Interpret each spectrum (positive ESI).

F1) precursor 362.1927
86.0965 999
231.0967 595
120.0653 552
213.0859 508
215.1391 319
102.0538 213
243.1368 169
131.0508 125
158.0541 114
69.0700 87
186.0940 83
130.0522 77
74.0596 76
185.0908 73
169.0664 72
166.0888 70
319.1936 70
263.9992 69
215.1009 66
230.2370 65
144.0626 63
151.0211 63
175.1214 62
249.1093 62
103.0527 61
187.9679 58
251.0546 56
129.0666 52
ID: Likely formula C15H27N3O7 ([M+H]+, ion C15H28N3O7+). Likely class: Polypeptides. (p = 0.95). Observed at 1.0 min.
Assigned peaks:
  243.1368 C14H17N3O+•
  231.0967 C9H15N2O5+
  215.1391 C10H19N2O3+
  213.0859 C9H13N2O4+
  185.0908 C8H13N2O3+
  120.0653 C4H10NO3+
  102.0538 C4H8NO2+
  86.0965 C5H12N+
  74.0596 C3H8NO+
  69.0700 C5H9+

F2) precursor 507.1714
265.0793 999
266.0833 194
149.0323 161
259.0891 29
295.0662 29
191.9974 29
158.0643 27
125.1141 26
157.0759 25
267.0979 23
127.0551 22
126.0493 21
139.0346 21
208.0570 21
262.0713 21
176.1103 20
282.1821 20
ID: The ion is C20H28N4NaO10+. Likely class: Pyrimidine nucleosides. (p = 0.98). Observed at 1.2 min.
Assigned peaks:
  265.0793 C10H14N2NaO5+
  149.0323 C5H6N2NaO2+

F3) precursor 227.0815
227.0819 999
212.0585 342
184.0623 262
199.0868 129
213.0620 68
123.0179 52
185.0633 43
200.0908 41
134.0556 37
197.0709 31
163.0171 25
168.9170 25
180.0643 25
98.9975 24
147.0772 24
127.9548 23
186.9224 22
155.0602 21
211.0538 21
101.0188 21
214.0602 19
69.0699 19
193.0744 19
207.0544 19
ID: Likely formula C13H10N2O2 ([M+H]+, ion C13H11N2O2+). (p = 0.96). Observed at 3.0 min.
Chance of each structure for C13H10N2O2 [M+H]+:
  6-Methoxyphenazin-1-ol, COc1cccc2nc3c(O)cccc3nc12 0.38
  9-methoxyphenazin-1-ol, COc1cccc2nc3cccc(O)c3nc12 0.05
  Cn1c2cccc(=O)c-2nc2cccc(O)c21 (in silico) 0.03
  other 0.54
Assigned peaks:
  227.0819 C13H11N2O2+ precursor
  212.0585 C12H8N2O2+•
  199.0868 C12H11N2O+ (CO lost)
  197.0709 C12H9N2O+ (CH2O lost)
  184.0623 C11H8N2O+•
  155.0602 C10H7N2+ (C3H4O2 lost)
  123.0179 C5H3N2O2+

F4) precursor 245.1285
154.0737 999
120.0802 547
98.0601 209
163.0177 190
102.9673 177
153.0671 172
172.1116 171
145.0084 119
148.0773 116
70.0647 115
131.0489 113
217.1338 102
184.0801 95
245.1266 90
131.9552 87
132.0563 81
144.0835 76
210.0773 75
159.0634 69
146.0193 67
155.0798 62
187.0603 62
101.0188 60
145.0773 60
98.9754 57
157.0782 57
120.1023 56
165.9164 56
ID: The ion is C14H17N2O2+. Likely class: Carboxylic acids and derivatives. (p = 1.00). Observed at 3.2 min.
Chance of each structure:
  cyclo(L-Phe-D-Pro), O=C1NC(Cc2ccccc2)C(=O)N2CCCC12 as [M+H]+ 0.28
  Prolylyphenylalanine, O=C(O)C(Cc1ccccc1)NC(=O)C1CCCN1 as [M+H-H2O]+ 0.07
  other 0.65
Assigned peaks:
  245.1266 C14H17N2O2+ precursor
  217.1338 C13H17N2O+ (CO lost)
  172.1116 C12H14N+ (C2H3NO2 lost)
  154.0737 C7H10N2O2+•
  131.0489 C9H7O+
  120.0802 C8H10N+
  98.0601 C5H8NO+
  70.0647 C4H8N+

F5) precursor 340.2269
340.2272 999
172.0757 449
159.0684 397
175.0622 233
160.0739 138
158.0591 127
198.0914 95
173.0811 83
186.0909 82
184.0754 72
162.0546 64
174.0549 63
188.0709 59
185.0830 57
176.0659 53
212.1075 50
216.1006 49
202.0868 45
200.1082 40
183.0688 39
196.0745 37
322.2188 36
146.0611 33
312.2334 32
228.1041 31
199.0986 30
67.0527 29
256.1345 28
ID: Likely formula C22H29NO2 ([M+H]+, ion C22H30NO2+). Likely class: Quinolines and derivatives. (p = 0.93). Observed at 7.0 min.
Chance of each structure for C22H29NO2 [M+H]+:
  CCCCCC=CCC=CCCCc1cc(O)c2ccccc2[n+]1[O-] (in silico) 0.11
  other 0.89
Assigned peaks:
  340.2272 C22H30NO2+ precursor
  216.1006 C13H14NO2+
  212.1075 C14H14NO+
  202.0868 C12H12NO2+
  198.0914 C13H12NO+
  196.0745 C13H10NO+
  188.0709 C11H10NO2+
  186.0909 C12H12NO+
  185.0830 C12H11NO+•
  184.0754 C12H10NO+
  175.0622 C10H9NO2+•
  174.0549 C10H8NO2+
  172.0757 C11H10NO+
  162.0546 C9H8NO2+
  159.0684 C10H9NO+•
  158.0591 C10H8NO+

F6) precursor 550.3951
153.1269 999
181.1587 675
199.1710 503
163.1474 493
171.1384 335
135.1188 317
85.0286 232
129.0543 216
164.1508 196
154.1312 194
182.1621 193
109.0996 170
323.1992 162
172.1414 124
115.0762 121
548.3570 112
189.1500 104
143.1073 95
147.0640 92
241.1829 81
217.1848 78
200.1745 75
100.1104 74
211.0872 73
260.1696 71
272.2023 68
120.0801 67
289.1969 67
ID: The ion is C28H56NO9+. This ion alone may not settle the call. (p = 0.92). Observed at 8.1 min.
Assigned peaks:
  189.1500 C13H19N+•
  181.1587 C12H21O+
  171.1384 C10H19O2+
  163.1474 C12H19+
  153.1269 C10H17O+
  147.0640 C6H11O4+
  143.1073 C8H15O2+
  129.0543 C6H9O3+
  85.0286 C4H5O2+

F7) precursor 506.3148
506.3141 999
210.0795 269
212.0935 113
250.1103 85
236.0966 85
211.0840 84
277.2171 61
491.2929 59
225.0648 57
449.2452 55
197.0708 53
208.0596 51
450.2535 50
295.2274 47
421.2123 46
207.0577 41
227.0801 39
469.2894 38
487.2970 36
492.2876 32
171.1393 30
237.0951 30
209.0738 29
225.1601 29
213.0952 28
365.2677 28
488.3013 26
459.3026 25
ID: Unassigned. Observed at 8.2 min.

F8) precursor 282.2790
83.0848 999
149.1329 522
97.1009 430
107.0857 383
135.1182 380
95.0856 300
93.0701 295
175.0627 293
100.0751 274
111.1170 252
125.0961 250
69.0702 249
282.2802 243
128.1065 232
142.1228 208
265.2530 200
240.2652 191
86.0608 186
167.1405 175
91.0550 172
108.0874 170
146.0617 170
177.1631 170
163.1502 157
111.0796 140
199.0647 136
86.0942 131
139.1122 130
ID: The ion is C18H36NO+. (p = 0.99). Observed at 8.5 min.
Assigned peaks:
  282.2802 C18H36NO+ precursor
  265.2530 C18H33O+ (NH3 lost)
  149.1329 C11H17+
  142.1228 C8H16NO+
  139.1122 C9H15O+
  128.1065 C7H14NO+
  125.0961 C8H13O+
  111.1170 C8H15+
  111.0796 C7H11O+
  107.0857 C8H11+
  100.0751 C5H10NO+
  97.1009 C7H13+
  95.0856 C7H11+
  93.0701 C7H9+
  86.0608 C4H8NO+
  83.0848 C6H11+
  69.0702 C5H9+

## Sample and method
Organism: Pseudomonas aeruginosa
MS platform: impact
Time: 72 h
Setting: static 24-well plate, 37 C
Porcine gastric mucin % w/v: 1
Medium: ASMDM artificial sputum medium
Strain: PAO1
Study: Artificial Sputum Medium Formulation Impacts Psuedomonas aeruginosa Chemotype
Keywords: artificial sputum medium, ASM, Biofilm
